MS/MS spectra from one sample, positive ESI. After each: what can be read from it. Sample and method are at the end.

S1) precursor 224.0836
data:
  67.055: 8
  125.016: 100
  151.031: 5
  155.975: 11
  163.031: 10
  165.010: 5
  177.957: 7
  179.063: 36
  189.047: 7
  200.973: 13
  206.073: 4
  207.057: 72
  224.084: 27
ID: The ion is C12H15ClNO+. Likely class: Benzene and substituted derivatives. Elutes at 97 s.
Peak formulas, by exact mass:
- 224.084 C12H15ClNO+ precursor
- 207.057 C12H12ClO+ loss of NH3
- 189.047 C12H10Cl+ loss of H2O + NH3
- 179.063 C11H12Cl+ loss of CH3NO
- 165.010 C9H6ClO+ loss of C3H9N
- 163.031 C10H8Cl+ loss of C2H7NO
- 151.031 C9H8Cl+ loss of C3H7NO
- 125.016 C7H6Cl+ loss of C5H9NO
- 67.055 C5H7+

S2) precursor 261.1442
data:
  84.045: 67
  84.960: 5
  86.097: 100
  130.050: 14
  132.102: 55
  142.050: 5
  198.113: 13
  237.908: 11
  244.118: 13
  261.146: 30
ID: Putatively gamma-Glutamylleucine (C11H20N2O5, [M+H]+): CC(C)CC(N=C(O)CCC(N)C(=O)O)C(=O)O Stereochemistry is not determined. Elutes at 106 s.
Peak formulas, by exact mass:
- 261.146 C11H21N2O5+ precursor
- 198.113 C10H16NO3+ loss of CH5NO2
- 142.050 C6H8NO3+
- 132.102 C6H14NO2+
- 130.050 C5H8NO3+
- 86.097 C5H12N+
- 84.045 C4H6NO+

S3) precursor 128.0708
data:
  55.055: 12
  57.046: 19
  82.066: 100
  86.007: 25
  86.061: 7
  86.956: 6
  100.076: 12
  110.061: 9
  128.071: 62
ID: The ion is C6H10NO2+. Elutes at 114 s.
Peak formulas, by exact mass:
- 128.071 C6H10NO2+ precursor
- 110.061 C6H8NO+ loss of H2O
- 100.076 C5H10NO+ loss of CO
- 86.061 C4H8NO+ loss of C2H2O
- 82.066 C5H8N+ loss of CH2O2
- 55.055 C4H7+ loss of C2H3NO2

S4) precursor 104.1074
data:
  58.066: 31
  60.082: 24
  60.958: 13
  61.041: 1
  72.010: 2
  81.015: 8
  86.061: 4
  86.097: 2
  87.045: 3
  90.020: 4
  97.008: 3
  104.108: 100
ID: The ion is C5H14NO+. Likely class: Organonitrogen compounds. Elutes at 118 s.
Peak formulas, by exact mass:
- 104.108 C5H14NO+ precursor
- 86.097 C5H12N+ loss of H2O
- 60.082 C3H10N+ loss of C2H4O
- 58.066 C3H8N+ loss of C2H6O

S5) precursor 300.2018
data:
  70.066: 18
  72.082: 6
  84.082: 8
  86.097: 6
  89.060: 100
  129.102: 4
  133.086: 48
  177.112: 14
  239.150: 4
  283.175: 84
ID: [M+NH4]+ of C12H26O7: Hexaethylene glycol, OCCOCCOCCOCCOCCOCCO. Likely class: Organooxygen compounds. Elutes at 128 s.
Peak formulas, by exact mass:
- 283.175 C12H27O7+ loss of NH3
- 239.150 C10H23O6+ (*OCCOCCOCCOCCOCCO)
- 133.086 C6H13O3+ (*CCOCCOCCO)
- 89.060 C4H9O2+ (*CCOCCO)
Possible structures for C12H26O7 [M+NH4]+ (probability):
- Hexaethylene glycol, OCCOCCOCCOCCOCCOCCO, p=0.96
- something else, p=0.04

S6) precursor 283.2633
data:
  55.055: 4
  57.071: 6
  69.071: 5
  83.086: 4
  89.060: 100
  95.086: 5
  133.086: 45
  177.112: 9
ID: The ion is C18H35O2+. Elutes at 129 s.
Peak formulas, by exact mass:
- 95.086 C7H11+
- 83.086 C6H11+
- 69.071 C5H9+
- 57.071 C4H9+
- 55.055 C4H7+

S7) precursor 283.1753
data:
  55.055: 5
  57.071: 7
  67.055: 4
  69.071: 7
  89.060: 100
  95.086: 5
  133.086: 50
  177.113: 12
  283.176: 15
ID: Level 3: C12H26O7 | [M+H]+ | Hexaethylene glycol or isomer | C(O)COCCOCCOCCOCCOCCO May be an in-source fragment of S5. Elutes at 130 s.
Peak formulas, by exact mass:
- 283.176 C12H27O7+ precursor
- 177.113 C8H17O4+
- 133.086 C6H13O3+
- 89.060 C4H9O2+

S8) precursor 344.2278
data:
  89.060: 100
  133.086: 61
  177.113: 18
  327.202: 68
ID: [M+NH4]+ of C14H30O8: heptaethylene glycol, OCCOCCOCCOCCOCCOCCOCCO. Likely class: Organooxygen compounds. Elutes at 132 s.
Peak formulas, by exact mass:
- 327.202 C14H31O8+ loss of NH3
- 177.113 C8H17O4+ (*CCOCCOCCOCCO)
- 133.086 C6H13O3+ (*CCOCCOCCO)
- 89.060 C4H9O2+ (*CCOCCO)
Possible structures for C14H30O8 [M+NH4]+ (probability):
- heptaethylene glycol, OCCOCCOCCOCCOCCOCCOCCO, p=0.96
- something else, p=0.04

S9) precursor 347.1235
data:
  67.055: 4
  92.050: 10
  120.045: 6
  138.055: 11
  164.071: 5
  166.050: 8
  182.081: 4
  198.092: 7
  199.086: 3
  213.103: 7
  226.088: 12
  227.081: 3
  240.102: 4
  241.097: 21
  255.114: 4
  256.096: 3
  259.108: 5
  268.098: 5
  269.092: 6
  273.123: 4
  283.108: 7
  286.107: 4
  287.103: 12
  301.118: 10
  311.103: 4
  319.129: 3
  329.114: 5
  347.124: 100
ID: C17H19N2O6+; most likely C17H18N2O6 as [M+H]+. No structure assigned. Elutes at 137 s.
Peak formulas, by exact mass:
- 347.124 C17H19N2O6+ precursor
- 329.114 C17H17N2O5+ loss of H2O
- 319.129 C16H19N2O5+ loss of CO
- 311.103 C17H15N2O4+ loss of 2 H2O
- 301.118 C16H17N2O4+ loss of CH2O2
- 287.103 C15H15N2O4+ loss of C2H4O2
- 283.108 C16H15N2O3+ loss of CH2O2 + H2O
- 269.092 C15H13N2O3+ loss of C2H6O3
- 268.098 C16H14NO3+ loss of CH5NO3
- 256.096 C12H16O6+•
- 255.114 C15H15N2O2+ loss of C2H4O4
- 241.097 C14H13N2O2+
- 226.088 C14H12NO2+
- 213.103 C13H13N2O+
- 198.092 C13H12NO+
- 182.081 C9H12NO3+
- 166.050 C8H8NO3+
- 164.071 C9H10NO2+
- 138.055 C7H8NO2+
- 120.045 C7H6NO+
- 92.050 C6H6N+
- 67.055 C5H7+

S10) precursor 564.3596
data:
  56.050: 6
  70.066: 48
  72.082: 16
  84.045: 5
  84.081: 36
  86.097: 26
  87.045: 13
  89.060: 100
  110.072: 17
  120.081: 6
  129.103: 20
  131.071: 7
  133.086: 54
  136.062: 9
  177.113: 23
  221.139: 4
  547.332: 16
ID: The ion is C24H54NO13+. Likely class: Organooxygen compounds. Elutes at 139 s.
Peak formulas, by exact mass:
- 221.139 C10H21O5+
- 177.113 C8H17O4+
- 133.086 C6H13O3+
- 131.071 C6H11O3+
- 89.060 C4H9O2+
- 87.045 C4H7O2+

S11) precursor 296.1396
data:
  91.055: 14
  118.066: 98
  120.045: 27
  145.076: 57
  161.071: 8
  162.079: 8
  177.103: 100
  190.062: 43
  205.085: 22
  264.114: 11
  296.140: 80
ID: Best formula C17H17N3O2 as [M+H]+; not identified further. Elutes at 140 s.
Peak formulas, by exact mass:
- 296.140 C17H18N3O2+ precursor
- 264.114 C16H14N3O+ loss of CH4O
- 205.085 C10H11N3O2+•
- 190.062 C9H8N3O2+
- 177.103 C10H13N2O+
- 161.071 C9H9N2O+
- 145.076 C9H9N2+
- 120.045 C7H6NO+
- 118.066 C8H8N+
- 91.055 C7H7+

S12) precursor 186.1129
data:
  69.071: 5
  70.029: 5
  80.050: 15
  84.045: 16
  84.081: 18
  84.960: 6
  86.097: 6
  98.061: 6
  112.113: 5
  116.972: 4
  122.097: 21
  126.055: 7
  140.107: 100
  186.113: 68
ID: The ion is C9H16NO3+. Elutes at 140 s.
Peak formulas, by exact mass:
- 186.113 C9H16NO3+ precursor
- 140.107 C8H14NO+ loss of CH2O2
- 126.055 C6H8NO2+ loss of C3H8O
- 122.097 C8H12N+ loss of CH2O2 + H2O
- 112.113 C7H14N+ loss of C2H2O3
- 98.061 C5H8NO+ loss of C4H8O2
- 86.097 C5H12N+
- 84.081 C5H10N+
- 84.045 C4H6NO+
- 80.050 C5H6N+
- 70.029 C3H4NO+
- 69.071 C5H9+

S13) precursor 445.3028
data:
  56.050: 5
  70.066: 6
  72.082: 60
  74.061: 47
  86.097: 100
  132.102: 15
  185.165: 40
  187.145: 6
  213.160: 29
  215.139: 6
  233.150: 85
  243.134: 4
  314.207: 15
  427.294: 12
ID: C21H41N4O6+; most likely C21H40N4O6 as [M+H]+. No structure assigned. Elutes at 141 s.
Peak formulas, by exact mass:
- 427.294 C21H39N4O5+ loss of H2O
- 233.150 C10H21N2O4+
- 215.139 C10H19N2O3+
- 213.160 C11H21N2O2+
- 187.145 C9H19N2O2+
- 185.165 C10H21N2O+
- 132.102 C6H14NO2+
- 86.097 C5H12N+
- 74.061 C3H8NO+
- 72.082 C4H10N+
- 70.066 C4H8N+
- 56.050 C3H6N+

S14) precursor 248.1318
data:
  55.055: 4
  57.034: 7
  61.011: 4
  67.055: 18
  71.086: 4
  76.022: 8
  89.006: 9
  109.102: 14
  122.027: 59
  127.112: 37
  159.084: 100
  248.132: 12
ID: C11H22NO3S+; most likely C11H21NO3S as [M+H]+. No structure assigned. Likely class: Carboxylic acids and derivatives. Elutes at 144 s.
Peak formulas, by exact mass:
- 248.132 C11H22NO3S+ precursor
- 159.084 C8H15OS+ loss of C3H7NO2
- 127.112 C8H15O+
- 122.027 C3H8NO2S+
- 109.102 C8H13+
- 89.006 C3H5OS+
- 76.022 C2H6NS+
- 71.086 C5H11+
- 67.055 C5H7+
- 61.011 C2H5S+
- 57.034 C3H5O+
- 55.055 C4H7+
Possible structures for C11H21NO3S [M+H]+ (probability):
- CCCCCC(=O)CCSCC(N)C(=O)O (in silico), p=0.16
- something else, p=0.84

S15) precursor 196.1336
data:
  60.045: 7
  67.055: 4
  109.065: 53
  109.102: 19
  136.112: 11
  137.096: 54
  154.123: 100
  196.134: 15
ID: The ion is C11H18NO2+. Elutes at 144 s.
Peak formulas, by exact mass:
- 196.134 C11H18NO2+ precursor
- 154.123 C9H16NO+ loss of C2H2O
- 137.096 C9H13O+ loss of C2H5NO
- 136.112 C9H14N+ loss of C2H4O2
- 109.102 C8H13+ loss of C3H5NO2
- 109.065 C7H9O+ loss of C4H9NO
- 67.055 C5H7+
- 60.045 C2H6NO+

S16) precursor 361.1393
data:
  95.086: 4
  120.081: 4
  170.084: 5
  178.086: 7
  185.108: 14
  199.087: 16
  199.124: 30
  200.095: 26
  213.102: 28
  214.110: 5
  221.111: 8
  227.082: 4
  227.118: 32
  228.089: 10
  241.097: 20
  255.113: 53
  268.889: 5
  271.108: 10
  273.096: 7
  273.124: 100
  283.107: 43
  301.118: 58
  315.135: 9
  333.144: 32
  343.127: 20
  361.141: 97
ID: C18H21N2O6+; most likely C18H20N2O6 as [M+H]+. No structure assigned. Elutes at 145 s.
Peak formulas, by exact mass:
- 361.141 C18H21N2O6+ precursor
- 315.135 C17H19N2O4+ loss of CH2O2
- 283.107 C13H17NO6+•
- 273.124 C15H17N2O3+ loss of C3H4O3
- 271.108 C15H15N2O3+ loss of C3H6O3
- 255.113 C15H15N2O2+
- 228.089 C13H12N2O2+•
- 227.118 C14H15N2O+
- 227.082 C13H11N2O2+
- 213.102 C13H13N2O+
- 200.095 C12H12N2O+•
- 199.124 C13H15N2+
- 199.087 C12H11N2O+
- 185.108 C12H13N2+
- 178.086 C10H12NO2+
- 120.081 C8H10N+
- 95.086 C7H11+
Possible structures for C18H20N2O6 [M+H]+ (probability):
- CC1=C(CCC(=O)O)C(=Cc2[nH]c(C=O)c(C)c2CCC(=O)O)NC1=O (in silico), p=0.09
- Cc1c(-c2[nH]c(C=O)c(CCC(=O)O)c2C)[nH]c(C=O)c1CCC(=O)O (in silico), p=0.03
- Cc1c(C=O)[nH]c(-c2[nH]c(C=O)c(C)c2CCC(=O)O)c1CCC(=O)O (in silico), p=0.03
- something else, p=0.85

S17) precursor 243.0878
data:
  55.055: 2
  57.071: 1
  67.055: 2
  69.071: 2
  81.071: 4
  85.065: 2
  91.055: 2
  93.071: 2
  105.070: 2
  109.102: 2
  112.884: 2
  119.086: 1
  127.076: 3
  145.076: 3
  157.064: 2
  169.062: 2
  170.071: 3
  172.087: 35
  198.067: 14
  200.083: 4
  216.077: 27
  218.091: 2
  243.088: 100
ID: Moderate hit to lumichrome, [nH]1c(=O)[nH]c(=O)c2nc3cc(C)c(C)cc3nc12; C12H10N4O2 as [M+H]+. The formula is firmer than the structure. Elutes at 145 s.
Peak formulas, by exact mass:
- 243.088 C12H11N4O2+ precursor
- 216.077 C11H10N3O2+ loss of HCN
- 200.083 C11H10N3O+ loss of HNCO
- 198.067 C11H8N3O+ loss of CH3NO
- 172.087 C10H10N3+ loss of C2HNO2
- 170.071 C10H8N3+ loss of C2H3NO2
- 145.076 C9H9N2+ loss of C3H2N2O2

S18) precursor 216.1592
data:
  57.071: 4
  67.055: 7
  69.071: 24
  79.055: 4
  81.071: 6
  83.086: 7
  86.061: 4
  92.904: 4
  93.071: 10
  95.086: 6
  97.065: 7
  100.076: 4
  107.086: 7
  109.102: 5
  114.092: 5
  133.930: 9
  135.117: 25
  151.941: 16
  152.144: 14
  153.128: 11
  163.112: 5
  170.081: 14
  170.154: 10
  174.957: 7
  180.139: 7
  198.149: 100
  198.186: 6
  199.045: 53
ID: C11H22NO3+; most likely C11H21NO3 as [M+H]+. No structure assigned. Elutes at 149 s.
Peak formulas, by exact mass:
- 198.149 C11H20NO2+ loss of H2O
- 180.139 C11H18NO+ loss of 2 H2O
- 170.154 C10H20NO+ loss of CH2O2
- 163.112 C11H15O+ loss of 2 H2O + NH3
- 153.128 C10H17O+ loss of CH5NO2
- 152.144 C10H18N+ loss of CH2O2 + H2O
- 135.117 C10H15+ loss of CH7NO3
- 114.092 C6H12NO+
- 109.102 C8H13+
- 107.086 C8H11+
- 100.076 C5H10NO+
- 97.065 C6H9O+
- 95.086 C7H11+
- 93.071 C7H9+
- 86.061 C4H8NO+
- 83.086 C6H11+
- 81.071 C6H9+
- 79.055 C6H7+
- 69.071 C5H9+
- 67.055 C5H7+
- 57.071 C4H9+

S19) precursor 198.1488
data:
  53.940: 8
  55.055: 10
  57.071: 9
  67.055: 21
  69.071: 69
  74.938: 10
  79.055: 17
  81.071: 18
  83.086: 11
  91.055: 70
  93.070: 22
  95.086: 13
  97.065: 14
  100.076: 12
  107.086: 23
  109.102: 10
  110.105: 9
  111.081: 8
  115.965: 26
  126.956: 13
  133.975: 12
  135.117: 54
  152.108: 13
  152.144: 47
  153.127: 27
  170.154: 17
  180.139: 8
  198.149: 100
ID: The ion is C11H20NO2+. Elutes at 149 s.
Peak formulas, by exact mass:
- 198.149 C11H20NO2+ precursor
- 180.139 C11H18NO+ loss of H2O
- 170.154 C10H20NO+ loss of CO
- 153.127 C10H17O+ loss of CH3NO
- 152.144 C10H18N+ loss of CH2O2
- 152.108 C9H14NO+ loss of C2H6O
- 135.117 C10H15+ loss of CH5NO2
- 111.081 C7H11O+ loss of C4H9NO
- 109.102 C8H13+ loss of C3H7NO2
- 107.086 C8H11+ loss of C3H9NO2
- 100.076 C5H10NO+ loss of C6H10O
- 97.065 C6H9O+
- 95.086 C7H11+
- 93.070 C7H9+
- 91.055 C7H7+
- 83.086 C6H11+
- 81.071 C6H9+
- 79.055 C6H7+
- 69.071 C5H9+
- 67.055 C5H7+
- 57.071 C4H9+
- 55.055 C4H7+

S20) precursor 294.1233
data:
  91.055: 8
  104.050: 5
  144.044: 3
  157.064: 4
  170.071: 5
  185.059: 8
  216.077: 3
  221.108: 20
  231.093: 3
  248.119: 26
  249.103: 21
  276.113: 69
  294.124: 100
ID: C17H16N3O2+; most likely C17H15N3O2 as [M+H]+. No structure assigned. Elutes at 149 s.
Peak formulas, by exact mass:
- 294.124 C17H16N3O2+ precursor
- 276.113 C17H14N3O+ loss of H2O
- 249.103 C16H13N2O+ loss of CH3NO
- 248.119 C16H14N3+ loss of CH2O2
- 231.093 C16H11N2+ loss of CH5NO2
- 221.108 C15H13N2+ loss of C2H3NO2
- 216.077 C11H10N3O2+ loss of C6H6
- 185.059 C10H7N3O+•
- 170.071 C10H8N3+
- 144.044 C9H6NO+
- 104.050 C7H6N+
- 91.055 C7H7+
Possible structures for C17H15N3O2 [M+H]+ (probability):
- 4-(6-benzyl-4-hydroxy-5-iminopyrazin-2-yl)phenol, N=c1c(Cc2ccccc2)nc(-c2ccc(O)cc2)cn1O, p=0.17
- something else, p=0.83

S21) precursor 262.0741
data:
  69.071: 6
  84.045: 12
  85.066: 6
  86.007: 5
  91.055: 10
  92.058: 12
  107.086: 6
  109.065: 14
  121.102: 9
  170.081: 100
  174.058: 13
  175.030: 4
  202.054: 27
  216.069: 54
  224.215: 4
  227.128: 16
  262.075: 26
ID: Tentative composition C10H16NO5S+. Elutes at 150 s.
Peak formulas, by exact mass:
- 262.075 C10H16NO5S+ precursor
- 216.069 C9H14NO3S+ loss of CH2O2
- 202.054 C8H12NO3S+ loss of C2H4O2
- 174.058 C7H12NO2S+ loss of C3H4O3
- 170.081 C8H12NO3+ loss of C2H4O2S
- 121.102 C9H13+
- 109.065 C7H9O+
- 107.086 C8H11+
- 91.055 C7H7+
- 86.007 C3H4NS+
- 85.066 C5H9O+
- 84.045 C4H6NO+
- 69.071 C5H9+

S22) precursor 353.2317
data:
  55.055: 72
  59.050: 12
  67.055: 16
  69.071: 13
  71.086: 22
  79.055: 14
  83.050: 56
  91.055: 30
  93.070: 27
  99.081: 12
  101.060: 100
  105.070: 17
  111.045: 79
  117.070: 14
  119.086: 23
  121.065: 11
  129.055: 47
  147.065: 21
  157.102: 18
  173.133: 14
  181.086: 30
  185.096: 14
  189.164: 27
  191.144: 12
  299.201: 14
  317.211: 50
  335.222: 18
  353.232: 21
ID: The ion is C20H33O5+. Elutes at 150 s.
Peak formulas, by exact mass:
- 353.232 C20H33O5+ precursor
- 335.222 C20H31O4+ loss of H2O
- 317.211 C20H29O3+ loss of 2 H2O
- 299.201 C20H27O2+ loss of 3 H2O
- 191.144 C13H19O+
- 189.164 C14H21+
- 185.096 C13H13O+
- 181.086 C10H13O3+
- 173.133 C13H17+
- 157.102 C12H13+
- 147.065 C6H11O4+
- 129.055 C6H9O3+
- 121.065 C8H9O+
- 119.086 C9H11+
- 117.070 C9H9+
- 111.045 C6H7O2+
- 105.070 C8H9+
- 101.060 C5H9O2+
- 99.081 C6H11O+
- 93.070 C7H9+
- 91.055 C7H7+
- 83.050 C5H7O+
- 79.055 C6H7+
- 71.086 C5H11+
- 69.071 C5H9+
- 67.055 C5H7+
- 59.050 C3H7O+
- 55.055 C4H7+

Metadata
Mass spectrometer: Q Exactive Plus
This injection: run type: pooled QC; method: C8 reverse phase, positive polarity, ddMS2, Q Exactive Plus
Data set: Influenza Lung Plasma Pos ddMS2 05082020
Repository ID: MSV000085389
